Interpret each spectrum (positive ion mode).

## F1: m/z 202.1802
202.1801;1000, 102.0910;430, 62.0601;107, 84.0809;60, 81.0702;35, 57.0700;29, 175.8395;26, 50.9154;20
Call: [M+H]+, C11H23NO2, CC1(C)CC(O)CC(C)(C)N1CCO, 4-Hydroxy-1-(2-hydroxyethyl)-2,2,6,6-tetramethylpiperidine [level 2]. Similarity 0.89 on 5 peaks. tR 6 s.
Peak formulas, by exact mass: 57.0700: C4H9+; 62.0601: C2H8NO+; 81.0702: C6H9+; 84.0809: C5H10N+ tetrahydropyridinium (piperidine type); 102.0910: C5H12NO+; 202.1801: C11H24NO2+ precursor

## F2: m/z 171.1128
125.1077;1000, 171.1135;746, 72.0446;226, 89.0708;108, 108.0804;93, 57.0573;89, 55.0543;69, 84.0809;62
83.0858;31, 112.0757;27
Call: Unknown. tR 96 s.

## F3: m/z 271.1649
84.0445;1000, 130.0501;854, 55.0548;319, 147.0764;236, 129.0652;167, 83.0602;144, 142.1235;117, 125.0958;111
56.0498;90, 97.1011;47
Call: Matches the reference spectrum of FA 8:1 amide of glutamine: C13H22N2O4, ion [M+H]+. Belongs to N-acyl amide. tR 246 s.
Peak formulas, by exact mass: 55.0548: C4H7+; 56.0498: C3H6N+; 83.0602: C4H7N2+; 84.0445: C4H6NO+; 97.1011: C7H13+; 125.0958: C8H13O+; 129.0652: C5H9N2O2+; 130.0501: C5H8NO3+; 142.1235: C8H16NO+; 147.0764: C5H11N2O3+

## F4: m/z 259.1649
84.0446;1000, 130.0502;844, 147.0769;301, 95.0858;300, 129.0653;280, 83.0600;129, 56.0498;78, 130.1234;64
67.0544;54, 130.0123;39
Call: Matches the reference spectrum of Gln-C7:0. Formula C12H22N2O4, ion [M+H]+, structure C(CCC(N)=O)(NC(=O)CCCCCC)C(=O)O. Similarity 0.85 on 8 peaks. tR 258 s.
Peak formulas, by exact mass: 67.0544: C5H7+; 83.0600: C4H7N2+; 84.0446: C4H6NO+; 95.0858: C7H11+; 129.0653: C5H9N2O2+; 130.0502: C5H8NO3+ from *C(CCC(N)=O)C(=O)O; 130.1234: C7H16NO+ from *NC(=O)CCCCCC; 147.0769: C5H11N2O3+ from *NC(CCC(N)=O)C(=O)O

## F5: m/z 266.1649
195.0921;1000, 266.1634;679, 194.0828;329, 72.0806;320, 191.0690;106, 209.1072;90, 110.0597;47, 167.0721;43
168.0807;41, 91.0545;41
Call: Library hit: Mirtazapine; C17H19N3; [M+H]+; CN1CCN2c3ncccc3Cc3ccccc3C2C1. (Piperazinoazepines). tR 267 s.
Peak formulas, by exact mass: 72.0806: C4H10N+; 91.0545: C7H7+ benzyl/tropylium; 168.0807: C12H10N+ (loss of C5H10N2); 195.0921: C13H11N2+ (loss of C4H9N); 209.1072: C14H13N2+ (loss of C3H7N); 266.1634: C17H20N3+ precursor

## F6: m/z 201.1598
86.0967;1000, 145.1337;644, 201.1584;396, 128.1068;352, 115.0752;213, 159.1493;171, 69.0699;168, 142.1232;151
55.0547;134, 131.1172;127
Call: Level 3: C10H20N2O2 | [M+H]+ | CCC(=O)NCCCCCNC(C)=O or isomer. tR 267 s.
Peak formulas, by exact mass: 69.0699: C5H9+; 86.0967: C5H12N+; 128.1068: C7H14NO+ (loss of C3H7NO); 131.1172: C6H15N2O+ (loss of C4H6O); 142.1232: C8H16NO+ (loss of C2H5NO); 145.1337: C7H17N2O+ (loss of C3H4O); 159.1493: C8H19N2O+ (loss of C2H2O); 201.1584: C10H21N2O2+ precursor

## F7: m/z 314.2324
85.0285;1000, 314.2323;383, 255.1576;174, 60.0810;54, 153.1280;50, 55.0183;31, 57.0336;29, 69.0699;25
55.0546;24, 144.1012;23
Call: [M+H]+ of CAR 10:1, C17H31NO4 (rule-based lipid annotation). tR 268 s.
Peak formulas, by exact mass: 60.0810: C3H10N+; 85.0285: C4H5O2+; 153.1280: C10H17O+; 314.2323: C17H32NO4+ precursor

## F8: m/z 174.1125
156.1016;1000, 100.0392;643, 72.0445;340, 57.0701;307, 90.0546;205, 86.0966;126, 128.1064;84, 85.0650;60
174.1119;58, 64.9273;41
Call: Level 3: C8H15NO3 | [M+H]+ | CCCCC(=O)NCCC(=O)O or isomer. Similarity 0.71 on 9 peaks. tR 269 s.
Peak formulas, by exact mass: 57.0701: C4H9+; 72.0445: C3H6NO+; 85.0650: C5H9O+ (loss of C3H7NO2); 90.0546: C3H8NO2+ (loss of C5H8O); 128.1064: C7H14NO+ (loss of CH2O2); 156.1016: C8H14NO2+ (loss of H2O); 174.1119: C8H16NO3+ precursor

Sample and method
Source: Homo sapiens
Acquired on: Q Exactive
Run details: material: urine; extract: chloroform/methanol/water (1:3:1); method: pHILIC, Q Exactive, positive mode MS/MS; smoking: NonSmoker; clinical group: resistant hypertension patients
Data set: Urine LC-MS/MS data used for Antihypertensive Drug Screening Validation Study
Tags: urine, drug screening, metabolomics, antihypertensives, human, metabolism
